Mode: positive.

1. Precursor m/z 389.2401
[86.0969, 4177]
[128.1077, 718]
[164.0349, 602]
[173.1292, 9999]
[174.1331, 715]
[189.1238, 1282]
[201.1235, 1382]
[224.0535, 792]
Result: Likely formula C17H32N4O6 ([M+H]+, ion C17H33N4O6+). Class: Polypeptides. Retention time: 172 s.

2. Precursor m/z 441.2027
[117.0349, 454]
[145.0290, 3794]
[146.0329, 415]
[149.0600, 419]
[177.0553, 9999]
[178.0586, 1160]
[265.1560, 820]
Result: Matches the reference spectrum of Diferuloyl putrescine. Formula C24H28N2O6, ion [M+H]+, structure COc1cc(C=CC(=O)NCCCCNC(=O)C=Cc2ccc(O)c(OC)c2)ccc1O. Belongs to Phenols. Retention time: 245 s.

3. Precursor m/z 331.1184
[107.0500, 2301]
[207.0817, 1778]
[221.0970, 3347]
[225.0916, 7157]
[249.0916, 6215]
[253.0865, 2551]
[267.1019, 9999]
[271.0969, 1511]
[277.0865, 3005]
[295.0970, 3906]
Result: Likely formula C18H18O6 ([M+H]+, ion C18H19O6+). Retention time: 220 s.

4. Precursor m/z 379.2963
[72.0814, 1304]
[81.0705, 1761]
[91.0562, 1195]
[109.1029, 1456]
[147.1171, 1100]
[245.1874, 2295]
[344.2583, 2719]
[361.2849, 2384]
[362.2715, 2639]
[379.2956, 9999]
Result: The ion is C22H39N2O3+. Retention time: 283 s.

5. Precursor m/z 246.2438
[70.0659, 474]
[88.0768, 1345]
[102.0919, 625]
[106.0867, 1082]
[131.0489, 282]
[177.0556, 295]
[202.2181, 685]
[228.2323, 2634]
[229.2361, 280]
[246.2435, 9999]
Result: The ion is C14H32NO2+. Retention time: 270 s.

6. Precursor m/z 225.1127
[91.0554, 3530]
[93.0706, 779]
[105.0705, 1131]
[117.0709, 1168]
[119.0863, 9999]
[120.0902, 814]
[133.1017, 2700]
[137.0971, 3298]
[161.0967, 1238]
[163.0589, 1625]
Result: The ion is C12H17O4+. Retention time: 180 s.

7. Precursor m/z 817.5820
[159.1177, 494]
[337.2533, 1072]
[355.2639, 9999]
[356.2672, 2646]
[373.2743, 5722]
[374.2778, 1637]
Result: The ion is C48H81O10+. Class: Steroids and steroid derivatives. Retention time: 288 s.
Possible structures for C24H40O5 [2M+H]+ (probability): 0.30 cholic acid, CC(CCC(=O)O)C1CCC2C3C(O)CC4CC(O)CCC4(C)C3CC(O)C12C | 0.70 none of these

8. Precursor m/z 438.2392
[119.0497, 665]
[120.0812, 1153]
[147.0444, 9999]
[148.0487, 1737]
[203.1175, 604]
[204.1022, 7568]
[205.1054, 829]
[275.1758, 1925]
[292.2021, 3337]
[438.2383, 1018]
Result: Tentative: Dicoumaroyl Spermidine (C25H31N3O4, [M+H]+), C(=Cc1ccc(O)cc1)C(=O)NCCCCNCCCNC(=O)C=Cc1ccc(O)cc1, or a close isomer. Class: Benzenoids > Benzene and substituted derivatives. Retention time: 199 s.

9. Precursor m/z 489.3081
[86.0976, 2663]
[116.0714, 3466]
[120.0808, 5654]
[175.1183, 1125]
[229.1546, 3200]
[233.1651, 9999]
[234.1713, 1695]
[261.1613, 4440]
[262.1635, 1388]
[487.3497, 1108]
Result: Likely formula C26H40N4O5 ([M+H]+, ion C26H41N4O5+). Class: Polypeptides. Retention time: 229 s.

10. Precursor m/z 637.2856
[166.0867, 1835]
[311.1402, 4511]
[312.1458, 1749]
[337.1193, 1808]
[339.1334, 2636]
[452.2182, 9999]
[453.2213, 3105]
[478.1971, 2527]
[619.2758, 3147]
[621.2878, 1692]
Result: Likely formula C33H40N4O9 ([M+H]+, ion C33H41N4O9+). Retention time: 207 s.
Possible structures for C33H40N4O9 [M+H]+ (probability): 0.06 CC1=C(CCC(=O)O)C(=Cc2[nH]c(CC3NC(=O)C(C(O)CO)=C3C)c(C)c2CCC(=O)O)N=C1C=C1NC(=O)C(C)=C1CCO (in silico) | 0.04 Cc1c(C=O)[nH]c(Cc2[nH]c3c(c2C)C(=O)C(C(=O)O)C3c2[nH]c(CC3NC(=O)C(CO)C3C)c(C)c2CCC(=O)O)c1CCO (in silico) | 0.90 none of these

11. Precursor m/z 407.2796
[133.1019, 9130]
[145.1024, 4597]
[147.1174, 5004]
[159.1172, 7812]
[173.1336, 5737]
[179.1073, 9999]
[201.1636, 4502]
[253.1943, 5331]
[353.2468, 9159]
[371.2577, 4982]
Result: Likely formula C24H38O5 ([M+H]+, ion C24H39O5+). Class: Steroids and steroid derivatives. Retention time: 250 s.

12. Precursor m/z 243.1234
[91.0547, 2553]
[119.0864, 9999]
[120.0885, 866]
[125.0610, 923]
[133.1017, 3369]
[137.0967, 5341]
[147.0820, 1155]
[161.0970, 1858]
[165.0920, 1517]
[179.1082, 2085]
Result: Likely formula C12H18O5 ([M+H]+, ion C12H19O5+). Retention time: 181 s.

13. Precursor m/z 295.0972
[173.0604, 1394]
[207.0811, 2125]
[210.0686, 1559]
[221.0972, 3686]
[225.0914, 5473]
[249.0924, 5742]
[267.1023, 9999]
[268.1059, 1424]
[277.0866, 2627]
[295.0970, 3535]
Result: The ion is C18H15O4+. Retention time: 219 s.

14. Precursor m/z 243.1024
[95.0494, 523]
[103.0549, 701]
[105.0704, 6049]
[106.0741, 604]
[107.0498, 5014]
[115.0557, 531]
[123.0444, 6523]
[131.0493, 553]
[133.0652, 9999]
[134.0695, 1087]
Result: Equol, C15H14O3, [M+H]+, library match (level 2). SMILES Oc1ccc(C2COc3cc(O)ccc3C2)cc1. Class: Isoflavonoids. Retention time: 262 s.

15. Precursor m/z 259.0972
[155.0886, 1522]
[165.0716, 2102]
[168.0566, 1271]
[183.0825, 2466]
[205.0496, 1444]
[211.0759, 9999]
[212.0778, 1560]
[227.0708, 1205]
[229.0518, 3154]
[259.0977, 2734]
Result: The ion is C15H15O4+. Retention time: 194 s.

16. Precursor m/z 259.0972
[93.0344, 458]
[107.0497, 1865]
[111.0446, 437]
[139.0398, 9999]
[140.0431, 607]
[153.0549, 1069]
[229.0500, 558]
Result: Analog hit: Afzelechin | Oc1ccc(C2Oc3cc(O)cc(O)c3CC2O)cc1 | [M+H]+ | delta -15.9949 | -O. 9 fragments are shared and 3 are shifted. That gives C15H14O4 ([M+H]+). The scaffold is a hypothesis. Retention time: 224 s.

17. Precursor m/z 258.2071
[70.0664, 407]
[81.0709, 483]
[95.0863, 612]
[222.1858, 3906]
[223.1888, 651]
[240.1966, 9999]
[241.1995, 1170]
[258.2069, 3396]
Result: Likely formula C14H27NO3 ([M+H]+, ion C14H28NO3+). Retention time: 177 s.
Possible structures for C14H27NO3 [M+H]+ (probability): 0.21 CC1NC(CCCCCCCC(=O)O)CCC1O | 0.79 none of these

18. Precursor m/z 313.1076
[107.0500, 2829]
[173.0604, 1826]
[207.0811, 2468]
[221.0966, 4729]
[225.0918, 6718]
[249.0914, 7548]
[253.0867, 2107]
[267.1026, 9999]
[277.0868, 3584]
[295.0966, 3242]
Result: The ion is C18H17O5+. Retention time: 219 s.

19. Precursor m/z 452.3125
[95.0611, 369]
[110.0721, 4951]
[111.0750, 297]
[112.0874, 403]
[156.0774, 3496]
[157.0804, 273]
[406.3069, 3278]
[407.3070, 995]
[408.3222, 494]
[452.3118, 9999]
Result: Level 3: related to FA 18:2 amide of histidine, with +H2O2 (+34.0055 Da). (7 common, 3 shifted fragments) So [M+H]+ of C24H41N3O5. Probably two hydroxyls across a double bond; the site is not known. Treat the relationship as a lead only. Retention time: 257 s.

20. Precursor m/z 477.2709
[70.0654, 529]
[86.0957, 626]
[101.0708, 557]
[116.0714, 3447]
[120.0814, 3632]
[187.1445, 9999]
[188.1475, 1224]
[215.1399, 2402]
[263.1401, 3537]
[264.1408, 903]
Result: Likely formula C24H36N4O6 ([M+H]+, ion C24H37N4O6+). Class: Polypeptides. Retention time: 206 s.
Possible structures for C24H36N4O6 [M+H]+ (probability): 0.13 CCC(C)C(NC(=O)C(N)C(C)O)C(=O)NC(Cc1ccccc1)C(=O)N1CCCC1C(=O)O (in silico) | 0.08 CC(C)CC(NC(=O)C(N)C(C)O)C(=O)NC(Cc1ccccc1)C(=O)N1CCCC1C(=O)O (in silico) | 0.79 none of these

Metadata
Species: Mus musculus
Mass spectrometer: maXis
Treatment: Salmonella infection
Method: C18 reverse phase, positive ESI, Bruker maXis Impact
Material: feces
Sex: female
Health: healthy
Time: day 10
Extract: 50% methanol
Data set: SEED - Mouse Fecal Samples
